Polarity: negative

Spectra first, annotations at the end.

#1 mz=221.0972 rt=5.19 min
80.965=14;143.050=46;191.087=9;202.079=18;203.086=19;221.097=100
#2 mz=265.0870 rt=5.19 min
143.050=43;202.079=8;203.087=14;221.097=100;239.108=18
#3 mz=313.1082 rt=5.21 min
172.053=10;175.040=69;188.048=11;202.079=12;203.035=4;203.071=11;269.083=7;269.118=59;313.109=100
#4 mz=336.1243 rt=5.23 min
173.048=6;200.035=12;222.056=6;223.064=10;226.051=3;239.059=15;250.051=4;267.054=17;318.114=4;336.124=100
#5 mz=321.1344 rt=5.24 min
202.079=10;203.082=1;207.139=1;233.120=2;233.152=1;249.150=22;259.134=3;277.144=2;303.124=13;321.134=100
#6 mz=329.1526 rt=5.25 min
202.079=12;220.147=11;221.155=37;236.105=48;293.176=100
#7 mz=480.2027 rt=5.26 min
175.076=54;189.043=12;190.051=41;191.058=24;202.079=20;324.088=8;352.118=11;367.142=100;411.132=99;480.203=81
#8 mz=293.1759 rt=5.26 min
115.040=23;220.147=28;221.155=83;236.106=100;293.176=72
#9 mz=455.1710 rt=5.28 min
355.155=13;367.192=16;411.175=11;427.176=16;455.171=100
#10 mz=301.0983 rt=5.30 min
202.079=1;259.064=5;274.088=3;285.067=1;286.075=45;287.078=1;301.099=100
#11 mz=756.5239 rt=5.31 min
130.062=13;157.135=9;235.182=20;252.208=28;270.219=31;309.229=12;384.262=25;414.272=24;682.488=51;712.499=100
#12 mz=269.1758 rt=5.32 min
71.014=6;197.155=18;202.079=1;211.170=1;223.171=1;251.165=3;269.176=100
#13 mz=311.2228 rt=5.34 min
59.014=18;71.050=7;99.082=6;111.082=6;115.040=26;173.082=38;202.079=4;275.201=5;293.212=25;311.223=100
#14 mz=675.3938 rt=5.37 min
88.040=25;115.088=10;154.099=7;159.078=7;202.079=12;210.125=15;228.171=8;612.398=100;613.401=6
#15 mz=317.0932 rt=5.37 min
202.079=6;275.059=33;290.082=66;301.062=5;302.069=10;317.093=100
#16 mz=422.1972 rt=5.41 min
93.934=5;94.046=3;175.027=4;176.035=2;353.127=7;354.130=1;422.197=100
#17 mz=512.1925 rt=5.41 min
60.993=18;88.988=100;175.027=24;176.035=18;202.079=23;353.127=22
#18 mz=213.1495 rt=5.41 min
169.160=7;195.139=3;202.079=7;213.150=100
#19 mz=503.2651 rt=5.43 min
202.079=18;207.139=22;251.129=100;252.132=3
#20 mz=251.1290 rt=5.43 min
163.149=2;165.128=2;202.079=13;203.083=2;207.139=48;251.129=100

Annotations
1 (221.0972): Ion formula C16H13O-; adduct and structure open.
Peak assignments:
- 143.050: C10H7O-
- 191.087: C15H11-
- 203.086: C16H11-
- 221.097: C16H13O- precursor
2 (265.0870): Ion C17H13O3-, likely [M-H]- of C17H14O3; structure open.
Peak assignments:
- 143.050: C10H7O-
- 203.087: C16H11-
- 221.097: C16H13O-
3 (313.1082): Ion formula C18H17O5-; adduct and structure open.
Peak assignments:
- 172.053: C11H8O2-•
- 175.040: C10H7O3-
- 188.048: C11H8O3-•
- 203.035: C11H7O4-
- 203.071: C12H11O3-
- 269.083: C16H13O4-
- 269.118: C17H17O3-
- 313.109: C18H17O5- precursor
4 (336.1243): Ion formula C20H18NO4-; adduct and structure open.
Peak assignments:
- 173.048: C10H7NO2-•
- 200.035: C11H6NO3-
- 222.056: C14H8NO2-
- 223.064: C14H9NO2-•
- 226.051: C13H8NO3-
- 239.059: C14H9NO3-•
- 250.051: C15H8NO3-
- 267.054: C15H9NO4-•
- 318.114: C20H16NO3-
- 336.124: C20H18NO4- precursor
5 (321.1344): Ion C17H21O6-, likely [M-H]- of C17H22O6; structure open.
Peak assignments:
- 207.139: C13H19O2-
- 249.150: C15H21O3-
- 259.134: C16H19O3-
- 277.144: C16H21O4-
- 303.124: C17H19O5-
- 321.134: C17H21O6- precursor
6 (329.1526): Ion C17H26ClO4-, likely [M+Cl]- of C17H26O4; structure open.
Possible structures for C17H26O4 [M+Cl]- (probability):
- ethyl 2,5-ditert-butyl-3,4-dihydroxybenzoate, CCOC(=O)c1cc(C(C)(C)C)c(O)c(O)c1C(C)(C)C 0.08
- CC(C)(C)C1=CC(O)(CCC(=O)O)C=C(C(C)(C)C)C1=O 0.05
- (3,5-ditert-butyl-4-hydroxyphenyl) 3-hydroxypropanoate, CC(C)(C)c1cc(OC(=O)CCO)cc(C(C)(C)C)c1O 0.05
- CCOC(=O)c1cc(O)c(C(C)(C)C)c(C(C)(C)C)c1O (in silico) 0.03
- not listed 0.79
Peak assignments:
- 220.147: C14H20O2-•
- 221.155: C14H21O2-
- 293.176: C17H25O4-
7 (480.2027): Ion C27H30NO7-, likely [M-H]- of C27H31NO7; structure open.
Peak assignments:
- 175.076: C11H11O2-
- 189.043: C10H7NO3-•
- 190.051: C10H8NO3-
- 191.058: C10H9NO3-•
- 324.088: C18H14NO5-
- 352.118: C20H18NO5-
- 367.142: C21H21NO5-•
- 411.132: C22H21NO7-•
- 480.203: C27H30NO7- precursor
8 (293.1759): Ion C17H25O4-, likely [M-H]- of C17H26O4; structure open.
Possible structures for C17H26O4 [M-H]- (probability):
- CC(C)(C)C1=CC(O)(CCC(=O)O)C=C(C(C)(C)C)C1=O 0.36
- CCOC(=O)C1=CC(O)(C(C)(C)C)C(=O)C(C(C)(C)C)=C1 0.04
- (3,5-ditert-butyl-4-hydroxyphenyl) 3-hydroxypropanoate, CC(C)(C)c1cc(OC(=O)CCO)cc(C(C)(C)C)c1O 0.04
- not listed 0.56
Peak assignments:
- 115.040: C5H7O3-
- 220.147: C14H20O2-•
- 221.155: C14H21O2-
- 236.106: C13H16O4-•
- 293.176: C17H25O4- precursor
9 (455.1710): Ion C25H27O8-, likely [M-H]- of C25H28O8; structure open.
Possible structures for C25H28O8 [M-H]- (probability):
- Dehydroaustinol, C=C1C2(C=CC(=O)OC2(C)C)CCC2(C)C13OC14C(=O)OC(C)(C(=C)C12C(=O)OC4C)C3O 0.22
- Brasilianoid I, C=C1C2(C)OC(=O)C3(O)C(C)OC(=O)C13C1(C)CCC3(C=CC(=O)OC3(C)C)C(C)=C1C2=O 0.08
- Lobaric Acid, CCCCCc1c2c(cc(O)c1C(=O)O)OC(=O)c1c(cc(OC)cc1C(=O)CCCC)O2 0.04
- not listed 0.66
Peak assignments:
- 355.155: C21H23O5-
- 367.192: C23H27O4-
- 427.176: C24H27O7-
- 455.171: C25H27O8- precursor
10 (301.0983): Ion C19H13N2O2-, likely [M-H]- of C19H14N2O2; structure open.
Possible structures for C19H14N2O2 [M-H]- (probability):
- COc1ccc(C=C(C#N)C(C#N)=Cc2ccc(O)cc2)cc1 0.05
- 2-(4-methoxyphenyl)-4-phenyl-2H-furan-5,5-dicarbonitrile, COc1ccc(C2C=C(c3ccccc3)C(C#N)(C#N)O2)cc1 0.04
- Xanthocillin-X monomethylether, [C-]#[N+]C(=Cc1ccc(O)cc1)C(=Cc1ccc(OC)cc1)[N+]#[C-] 0.03
- not listed 0.88
Peak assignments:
- 259.064: C17H9NO2-•
- 274.088: C18H12NO2-
- 286.075: C18H10N2O2-•
- 301.099: C19H13N2O2- precursor
11 (756.5239): Ion formula C37H70N7O9-; adduct and structure open.
Peak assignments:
- 130.062: C4H8N3O2-
- 157.135: C8H17N2O-
- 235.182: C14H23N2O-
- 252.208: C14H26N3O-
- 270.219: C14H28N3O2-
- 309.229: C16H29N4O2-
- 384.262: C18H34N5O4-
- 682.488: C34H64N7O7-
- 712.499: C35H66N7O8-
12 (269.1758): Ion formula C15H25O4-; adduct and structure open.
Peak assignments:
- 71.014: C3H3O2-
- 197.155: C12H21O2-
- 211.170: C13H23O2-
- 223.171: C14H23O2-
- 251.165: C15H23O3-
- 269.176: C15H25O4- precursor
13 (311.2228): Ion formula C18H31O4-; adduct and structure open. Likely class: Fatty Acyls.
Peak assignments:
- 59.014: C2H3O2-
- 71.050: C4H7O-
- 99.082: C6H11O-
- 111.082: C7H11O-
- 115.040: C5H7O3-
- 173.082: C8H13O4-
- 275.201: C18H27O2-
- 293.212: C18H29O3-
- 311.223: C18H31O4- precursor
14 (675.3938): Level 4: C30H55N6O11-.
Peak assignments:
- 88.040: C3H6NO2-
- 115.088: C5H11N2O-
- 154.099: C7H12N3O-
- 159.078: C6H11N2O3-
- 210.125: C10H16N3O2-
- 228.171: C11H22N3O2-
15 (317.0932): Ion C19H13N2O3-, likely [M-H]- of C19H14N2O3; structure open.
Possible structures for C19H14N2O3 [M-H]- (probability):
- COc1ccc(CN=C(C#N)C2=C(O)c3ccccc3C2=O)cc1 0.08
- 7-methoxy-6-(1,3-oxazol-4-yl)-2-phenyl-1H-quinolin-4-one, COc1cc2[nH]c(-c3ccccc3)cc(=O)c2cc1-c1cocn1 0.05
- not listed 0.87
Peak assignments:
- 275.059: C17H9NO3-•
- 290.082: C18H12NO3-
- 302.069: C18H10N2O3-•
- 317.093: C19H13N2O3- precursor
16 (422.1972): Ion C25H28NO5-, likely [M-H]- of C25H29NO5; structure open.
Peak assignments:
- 175.027: C9H5NO3-•
- 176.035: C9H6NO3-
- 353.127: C20H19NO5-•
- 422.197: C25H28NO5- precursor
17 (512.1925): Formula C27H31NO9 ([M-H]-), rings plus double bonds: 13. No structure assigned.
Peak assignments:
- 60.993: CHO3-
- 88.988: C2HO4-
- 175.027: C9H5NO3-•
- 176.035: C9H6NO3-
- 353.127: C20H19NO5-•
18 (213.1495): Ion C12H21O3-, likely [M-H]- of C12H22O3; structure open.
Possible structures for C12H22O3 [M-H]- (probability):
- 12-oxododecanoic acid, O=CCCCCCCCCCCC(=O)O 0.07
- 11-Oxododecanoic acid, CC(=O)CCCCCCCCCC(=O)O 0.04
- not listed 0.89
Peak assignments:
- 169.160: C11H21O-
- 195.139: C12H19O2-
- 213.150: C12H21O3- precursor
19 (503.2651): Ion formula C28H39O8-; adduct and structure open.
Peak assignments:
- 207.139: C13H19O2-
- 251.129: C14H19O4-
20 (251.1290): Ion C14H19O4-, likely [M-H]- of C14H20O4; structure open.
Possible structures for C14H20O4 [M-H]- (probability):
- 2-heptyl-4,6-dihydroxybenzoic acid, CCCCCCCc1cc(O)cc(O)c1C(=O)O (in silico) 0.15
- 4-methylidene-2-octyl-5-oxofuran-3-carboxylic acid, C=C1C(=O)OC(CCCCCCCC)=C1C(=O)O 0.14
- 4-heptyl-2,6-dihydroxybenzoic acid, CCCCCCCc1cc(O)c(C(=O)O)c(O)c1 0.05
- 2,4-dihydroxy-6-(5-methylhexyl)benzoic acid, CC(C)CCCCc1cc(O)cc(O)c1C(=O)O 0.04
- not listed 0.62
Peak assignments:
- 165.128: C11H17O-
- 207.139: C13H19O2-
- 251.129: C14H19O4- precursor
